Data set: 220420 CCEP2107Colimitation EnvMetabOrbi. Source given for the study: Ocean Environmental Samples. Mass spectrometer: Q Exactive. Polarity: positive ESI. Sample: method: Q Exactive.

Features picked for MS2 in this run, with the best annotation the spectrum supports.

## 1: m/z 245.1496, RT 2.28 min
(100.076,999) "C5H10NO+"|(101.060,33)|(111.044,44) "C6H7O2+"|(114.091,160) "C6H12NO+"|(118.086,20)|
(128.071,93) "C6H10NO2+"|(192.102,60) "C11H14NO2+ (loss of 2 H2O + NH3)"|(200.128,71) "C10H18NO3+ (loss of CH3NO)"|(210.113,57) "C11H16NO3+ (loss of H2O + NH3)"|(227.139,39)|
(228.123,121) "C11H18NO4+ (loss of NH3)"|(245.150,54) "C11H21N2O4+ precursor"
What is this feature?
Ion C11H21N2O4+, likely [M+H]+ of C11H20N2O4; structure open. (p = 0.77)

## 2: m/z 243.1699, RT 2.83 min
(81.070,40)|(98.097,159) "C6H12N+"|(99.081,624) "C6H11O+"|(100.076,111) "C5H10NO+"|(111.044,53) "C6H7O2+"|
(116.107,123) "C6H14NO+"|(128.071,89) "C6H10NO2+"|(198.149,418) "C11H20NO2+ (loss of CH3NO)"|(208.133,27)|(226.144,999) "C12H20NO3+ (loss of NH3)"|
(243.172,117) "C12H23N2O3+ precursor"
Best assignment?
Composition C12H23N2O3+; not identified further. (p = 1.00).
Structure candidates for C12H22N2O3 [M+H]+, most likely first: NC(=O)CCCCC(=O)NCCCCCC=O (in silico), p=11%; other, p=89%

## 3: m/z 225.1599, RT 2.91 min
(81.070,35)|(98.097,999) "C6H12N+"|(124.076,34)|(133.076,40)|(161.071,155)|
(163.033,30)|(164.071,23)|(179.082,70)|(180.102,28)|(181.076,53)|
(183.113,23)|(189.066,26)|(207.077,589)|(207.114,36)|(207.151,20)|
(208.097,38)|(208.133,35)|(225.160,298) "C12H21N2O2+ precursor"
Which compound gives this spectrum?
Composition C12H21N2O2+; not identified further. (p = 0.99)

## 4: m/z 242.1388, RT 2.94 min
(96.081,59) "C6H10N+"|(100.076,51) "C5H10NO+"|(101.060,20)|(111.044,26)|(114.091,999) "C6H12NO+"|
(138.128,21)|(182.081,39)|(196.097,31)|(206.117,27)|(210.077,20)|
(214.144,105) "C11H20NO3+ (loss of CO)"|(224.092,54)|(224.127,46)|(224.164,21)
What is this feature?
Composition C12H20NO4+; not identified further. (p = 1.00).
Structure candidates, most likely first: 6-(5-carboxypentylamino)-6-oxohexanoic acid, O=C(O)CCCCCNC(=O)CCCCC(=O)O as [M+H-H2O]+, p=35%; 6-(2,7-dioxoazepan-1-yl)hexanoic acid, O=C(O)CCCCCN1C(=O)CCCCC1=O as [M+H]+, p=5%; other, p=60%

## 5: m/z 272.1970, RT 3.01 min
(83.086,347) "C6H11+"|(100.076,53) "C5H10NO+"|(100.112,172) "C6H14N+"|(111.044,38)|(128.071,67) "C6H10NO2+"|
(128.107,999) "C7H14NO+"|(145.134,170) "C7H17N2O+"|(191.107,23)|(194.081,22)|(204.123,42)|
(208.097,52)|(209.165,85) "C12H21N2O+ (loss of CH5NO2)"|(210.149,22)|(219.102,32)|(226.108,30)|
(227.176,436) "C12H23N2O2+ (loss of CH3NO)"|(237.076,26)|(237.112,50)|(237.161,31)|(254.103,38)|
(254.174,21)|(255.086,36)|(255.125,41)|(255.171,925) "C13H23N2O3+ (loss of NH3)"|(272.196,206) "C13H26N3O3+ precursor"
Best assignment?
Composition C13H26N3O3+; not identified further. Class: Carboxylic acids and derivatives. (p = 0.96)

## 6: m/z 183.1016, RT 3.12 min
(79.054,49) "C6H7+"|(81.070,147) "C6H9+"|(83.049,43) "C5H7O+"|(85.029,32)|(85.065,54) "C5H9O+ (loss of C5H6O2)"|
(91.054,45) "C7H7+ (loss of C3H8O3)"|(93.070,265) "C7H9+ (loss of C3H6O3)"|(95.049,110) "C6H7O+ (loss of C4H8O2)"|(95.086,326) "C7H11+ (loss of C3H4O3)"|(97.065,343) "C6H9O+ (loss of C4H6O2)"|
(99.044,999) "C5H7O2+ (loss of C5H8O)"|(101.060,42) "C5H9O2+ (loss of C5H6O)"|(105.070,64) "C8H9+ (loss of C2H6O3)"|(109.065,118) "C7H9O+ (loss of C3H6O2)"|(109.101,146) "C8H13+ (loss of C2H2O3)"|
(113.060,31)|(113.964,108)|(119.086,208) "C9H11+ (loss of CH2O2 + H2O)"|(123.044,235) "C7H7O2+ (loss of C3H8O)"|(123.080,561) "C8H11O+ (loss of C2H4O2)"|
(124.076,31)|(125.060,706) "C7H9O2+ (loss of C3H6O)"|(127.075,208) "C7H11O2+ (loss of C3H4O)"|(137.060,92) "C8H9O2+ (loss of C2H6O)"|(137.096,513) "C9H13O+ (loss of CH2O2)"|
(138.091,33)|(141.055,41) "C7H9O3+ (loss of C3H6)"|(141.091,139) "C8H13O2+ (loss of C2H2O)"|(147.081,212) "C10H11O+ (loss of 2 H2O)"|(151.039,51)|
(155.070,28)|(155.082,32)|(155.107,261) "C9H15O2+ (loss of CO)"|(165.055,61)|(165.091,696) "C10H13O2+ (loss of H2O)"|
(183.101,551) "C10H15O3+ precursor"
Identity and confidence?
Composition C10H15O3+; not identified further. (p = 1.00)

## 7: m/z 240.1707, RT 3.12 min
(89.061,211)|(96.081,105) "C6H10N+"|(100.076,58) "C5H10NO+"|(101.060,39)|(103.077,29)|
(110.060,29)|(111.044,58) "C6H7O2+"|(113.107,139) "C6H13N2+"|(124.076,20)|(128.071,112) "C6H10NO2+"|
(137.060,22)|(147.102,36)|(150.091,26)|(163.043,38)|(165.055,23)|
(177.091,25)|(180.065,36)|(180.101,42)|(194.080,67)|(194.117,48) "C11H16NO2+ (loss of CH6N2)"|
(195.149,699) "C11H19N2O+ (loss of CH3NO)"|(204.065,22)|(204.102,24)|(205.086,29)|(205.133,46) "C12H17N2O+ (loss of H2O + NH3)"|
(208.060,41)|(208.095,22)|(222.076,160)|(222.111,102)|(222.146,29)|
(223.098,30)|(223.144,999) "C12H19N2O2+ (loss of NH3)"
What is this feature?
Composition C12H22N3O2+; not identified further. (p = 1.00).
Structure candidates for C12H21N3O2 [M+H]+, most likely first: N#CCCCCCNC(=O)CCCCC(N)=O (in silico), p=15%; other, p=85%

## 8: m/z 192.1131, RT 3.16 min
(85.029,23)|(118.065,51) "C8H8N+ (loss of C2H6N2O)"|(121.065,43) "C8H9O+ (loss of C2H5N3)"|(150.092,583) "C9H12NO+ (loss of CH2N2)"|(160.063,25)|
(164.107,20)|(174.091,12)|(175.087,150) "C10H11N2O+ (loss of NH3)"|(192.114,999) "C10H14N3O+ precursor"
What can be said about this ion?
Ion C10H14N3O+, likely [M+H]+ of C10H13N3O; structure open. (p = 0.87).
Structure candidates for C10H13N3O [M+H]+, most likely first: 5-(4-methoxyphenyl)-4,5-dihydro-1H-imidazol-2-amine, COc1ccc(C2CN=C(N)N2)cc1, p=23%; 5-(3-methoxyphenyl)-4,5-dihydro-1H-imidazol-2-amine, COc1cccc(C2CN=C(N)N2)c1, p=3%; other, p=74%

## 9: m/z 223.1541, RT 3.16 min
(79.055,25)|(81.070,151) "C6H9+"|(83.086,35)|(87.044,84) "C4H7O2+"|(89.060,999) "C4H9O2+"|
(99.081,170) "C6H11O+"|(103.075,45) "C5H11O2+"|(107.086,25)|(121.065,20)|(131.107,29)|
(135.081,32)|(135.117,33)|(143.107,151) "C8H15O2+ (loss of C2H8O3)"|(145.101,30)|(147.102,61) "C7H15O3+ (loss of C3H8O2)"|
(149.024,33)|(159.081,23)|(159.117,29)|(163.075,33)|(163.112,280)|
(177.091,40)|(177.127,66)|(187.112,30)|(205.098,66)|(205.123,117)
Identity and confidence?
Ion C10H23O5+, likely [M+H]+ of C10H22O5; structure open. Class: Organooxygen compounds. (p = 0.97).
Structure candidates for C10H22O5 [M+H]+, most likely first: CC(O)COC(C)COCCOCCO (in silico), p=8%; 2-[2-[2-(2-hydroxyethoxy)ethoxy]propoxy]propan-1-ol, CC(CO)OCC(C)OCCOCCO, p=5%; CC(O)COCC(C)OCCOCCO (in silico), p=4%; other, p=83%

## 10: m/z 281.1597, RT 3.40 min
(87.044,131) "C4H7O2+"|(89.060,117) "C4H9O2+"|(103.039,33)|(113.060,999) "C6H9O2+"|(117.055,92) "C5H9O3+"|
(131.070,78) "C6H11O3+"|(133.086,95) "C6H13O3+"|(236.129,23)|(249.124,30)|(263.102,28)|
(263.142,57)|(264.124,44)
What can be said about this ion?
Ion C12H25O7+, likely [M+H]+ of C12H24O7; structure open. (p = 0.97)

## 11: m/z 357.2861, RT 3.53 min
(96.081,110) "C6H10N+"|(113.107,46) "C6H13N2+"|(114.091,107) "C6H12NO+"|(209.165,314) "C12H21N2O+"|(226.192,37)|
(227.176,150) "C12H23N2O2+"|(322.249,765) "C18H32N3O2+ (loss of H2O + NH3)"|(340.260,999) "C18H34N3O3+ (loss of NH3)"
Best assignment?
Composition C18H37N4O3+; not identified further. (p = 0.93).
Structure candidates, most likely first: O=C1CCCCCNC(=O)CCCCCNC(=O)CCCCCN1 as [M+NH4]+, p=22%; NCCCCCC(=O)NCCCCCC(=O)NCCCCCC(N)=O as [M+H]+ (in silico), p=5%; other, p=73%

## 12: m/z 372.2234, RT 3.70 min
(87.044,125) "C4H7O2+"|(89.060,999) "C4H9O2+"|(100.112,84)|(103.039,78) "C4H7O3+"|(114.091,282)|
(117.055,419) "C5H9O3+"|(128.071,56)|(133.086,652) "C6H13O3+"|(177.112,310) "C8H17O4+"|(182.154,104) "C11H20NO+"|
(210.149,371) "C12H20NO2+"|(227.107,55)|(227.176,61)|(228.160,73) "C12H22NO3+"|(231.102,83)|
(245.117,93)|(259.097,69)|(273.112,133)|(277.108,77)|(283.175,147) "C12H27O7+ (loss of C3H7NO2)"|
(291.087,64)|(291.123,192)|(301.107,85)|(301.143,57)|(309.097,61)|
(309.133,113)|(309.191,60) "C14H29O7+ (loss of CH5NO2)"|(319.118,224)|(319.154,94)|(337.092,97)|
(337.128,298)|(337.166,60)|(337.213,108)|(354.239,63)|(355.139,152)|
(355.196,142) "C15H31O9+ (loss of NH3)"
Best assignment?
Composition C15H34NO9+; not identified further. (p = 1.00)

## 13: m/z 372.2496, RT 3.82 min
(89.060,359)|(96.081,107) "C6H10N+"|(100.112,86) "C6H14N+"|(111.044,46) "C6H7O2+"|(114.091,678) "C6H12NO+"|
(117.055,999) "C5H9O3+"|(128.071,71) "C6H10NO2+"|(129.091,112) "C7H13O2+"|(133.086,262)|(146.118,271) "C7H16NO2+"|
(161.081,98) "C7H13O4+"|(177.112,61)|(182.154,132) "C11H20NO+"|(209.165,125) "C12H21N2O+"|(210.149,487) "C12H20NO2+"|
(227.176,249) "C12H23N2O2+"|(228.160,109) "C12H22NO3+"|(241.192,45) "C13H25N2O2+"|(242.175,779) "C13H24NO3+"|(245.117,46)|
(245.186,51) "C12H25N2O3+"|(259.202,494) "C13H27N2O3+"|(273.112,72)|(291.123,90)|(301.107,46)|
(309.134,53)|(319.118,107)|(319.154,48)|(337.092,42)|(337.128,172)|
(337.212,176) "C18H29N2O4+ (loss of H2O + NH3)"|(354.238,68) "C18H32N3O4+ (loss of H2O)"|(354.276,76)|(355.139,87)|(355.193,56)|
(355.260,251)
Which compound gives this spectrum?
Ion formula probably C18H34N3O5+. (p = 0.82)

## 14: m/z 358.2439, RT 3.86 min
(89.060,719) "C4H9O2+"|(100.039,79)|(103.075,999) "C5H11O2+"|(133.086,545) "C6H13O3+"|(147.102,391) "C7H15O3+"|
(173.096,59) "C12H13O+"|(177.112,129) "C8H17O4+"|(182.118,293) "C10H16NO2+"|(187.112,55) "C13H15O+"|(189.091,69) "C12H13O2+"|
(203.107,69)|(210.149,61) "C12H20NO2+"|(214.144,100)|(215.107,51)|(217.086,65)|
(231.102,131)|(233.118,72)|(235.097,61)|(249.112,103)|(259.097,111)|
(259.133,90)|(263.091,75)|(277.107,242)|(277.143,82)|(287.092,53)|
(287.128,77)|(295.118,182)|(305.102,212)|(305.139,162)|(309.182,113)|
(323.113,406)|(323.150,176)|(341.124,233)|(341.161,69)|(341.217,401) "C15H33O8+ (loss of NH3)"|
(358.239,188)
Annotation?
Composition C15H36NO8+; not identified further. Class: Organooxygen compounds. (p = 1.00)

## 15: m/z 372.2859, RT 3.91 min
(87.044,29) "C4H7O2+"|(89.060,181)|(96.081,67) "C6H10N+"|(100.112,30) "C6H14N+"|(114.091,343) "C6H12NO+"|
(117.055,513) "C5H9O3+"|(129.091,60) "C7H13O2+"|(133.086,130)|(146.118,127) "C7H16NO2+"|(161.081,55) "C7H13O4+"|
(177.112,28)|(203.107,26) "C13H15O2+"|(209.165,54) "C12H21N2O+"|(227.176,102) "C12H23N2O2+"|(231.102,34)|
(242.175,394) "C13H24NO3+"|(245.117,35)|(259.097,24)|(259.202,267) "C13H27N2O3+"|(263.128,23)|
(273.112,54)|(277.107,28)|(291.123,79)|(301.107,32)|(301.144,26)|
(309.133,46)|(319.118,98)|(319.154,43)|(337.092,30)|(337.128,136)|
(337.166,32)|(354.275,47) "C19H36N3O3+ (loss of H2O)"|(355.139,68)|(355.195,40)|(355.259,139) "C19H35N2O4+ (loss of NH3)"|
(372.286,999) "C19H38N3O4+ precursor"
What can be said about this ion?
Ion C19H38N3O4+, likely [M+H]+ of C19H37N3O4; structure open. (p = 0.99).
Structure candidates for C19H37N3O4 [M+H]+, most likely first: COC(=O)CCCCCNC(=O)CCCCCNC(=O)CCCCCN (in silico), p=16%; other, p=84%

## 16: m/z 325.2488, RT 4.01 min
(81.070,86) "C6H9+"|(84.081,21)|(85.065,89) "C5H9O+"|(89.060,51)|(103.039,43) "C4H7O3+"|
(109.065,81) "C7H9O+"|(112.076,23)|(114.091,956) "C6H12NO+"|(124.076,21)|(127.076,159) "C7H11O2+"|
(131.118,999) "C6H15N2O+"|(133.086,49)|(143.118,32)|(173.096,28)|(177.091,24)|
(191.106,21)|(199.181,155) "C11H23N2O+"|(201.090,21)|(215.108,28)|(219.099,22)|
(233.116,22)|(243.102,26)|(255.170,22)|(257.186,229) "C13H25N2O3+ (loss of C5H8)"|(261.114,39)|
(275.103,23)|(279.126,26)|(289.109,30)|(289.145,22)|(293.113,24)|
(293.148,25)|(307.123,51)|(307.160,21)|(308.115,37)|(308.151,36)|
(325.249,787) "C18H33N2O3+ precursor"
What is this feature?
Composition C18H33N2O3+; not identified further. (p = 1.00)

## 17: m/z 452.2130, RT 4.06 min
(79.054,76) "C6H7+"|(81.034,209) "C5H5O+"|(81.070,139) "C6H9+"|(93.070,98) "C7H9+"|(95.049,82) "C6H7O+"|
(97.029,68) "C5H5O2+"|(109.028,86) "C6H5O2+"|(109.065,117) "C7H9O+"|(111.044,269) "C6H7O2+"|(121.065,93) "C8H9O+"|
(123.044,161) "C7H7O2+"|(125.060,76) "C7H9O2+"|(127.075,94) "C7H11O2+"|(131.049,76) "C9H7O+"|(135.044,83) "C8H7O2+"|
(137.060,514) "C8H9O2+"|(149.060,215) "C9H9O2+"|(153.055,82) "C8H9O3+"|(155.070,999) "C8H11O3+"|(165.055,68) "C9H9O3+"|
(167.070,262) "C9H11O3+"|(177.055,234) "C10H9O3+"|(179.070,89) "C10H11O3+"|(181.086,72) "C10H13O3+"|(195.065,349) "C10H11O4+"|
(197.081,148) "C10H13O4+"|(209.081,218) "C11H13O4+"|(215.091,84) "C10H15O5+"|(227.091,384) "C11H15O5+"|(245.102,220) "C11H17O6+"|
(331.118,139)|(349.129,209) "C18H21O7+"|(363.144,143) "C19H23O7+ (loss of H11NO4)"|(367.139,106) "C18H23O8+ (loss of CH11NO3)"|(381.155,577) "C19H25O8+ (loss of H9NO3)"|
(399.167,121)
Which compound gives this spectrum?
Ion C19H34NO11+, likely [M+NH4]+ of C19H30O11; structure open. (p = 1.00)

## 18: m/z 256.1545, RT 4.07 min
(79.054,35)|(96.081,636) "C6H10N+"|(97.065,51) "C6H9O+"|(111.044,37)|(114.091,999) "C6H12NO+"|
(119.086,28)|(129.091,298) "C7H13O2+"|(136.076,68) "C8H10NO+"|(137.059,29)|(146.117,31)|
(150.091,32)|(164.070,93)|(175.112,29)|(178.086,119) "C10H12NO2+ (loss of C3H10O2)"|(178.123,189) "C11H16NO+ (loss of C2H6O3)"|
(180.138,78) "C11H18NO+ (loss of C2H4O3)"|(182.081,73) "C9H12NO3+ (loss of C4H10O)"|(192.101,34)|(193.086,38)|(196.096,87) "C10H14NO3+ (loss of C3H8O)"|
(203.107,33)|(206.082,35)|(206.118,440) "C12H16NO2+ (loss of CH6O2)"|(210.113,117) "C11H16NO3+ (loss of C2H6O)"|(212.201,89)|
(221.081,41)|(221.117,63) "C13H17O3+ (loss of H2O + NH3)"|(224.094,82)|(224.128,402) "C12H18NO3+ (loss of CH4O)"|(228.160,374) "C12H22NO3+ (loss of CO)"|
(238.108,72)|(238.144,105) "C13H20NO3+ (loss of H2O)"|(238.179,41)|(239.092,41)|(239.127,59)|
(256.155,128) "C13H22NO4+ precursor"
Best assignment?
Composition C13H22NO4+; not identified further. (p = 0.99)
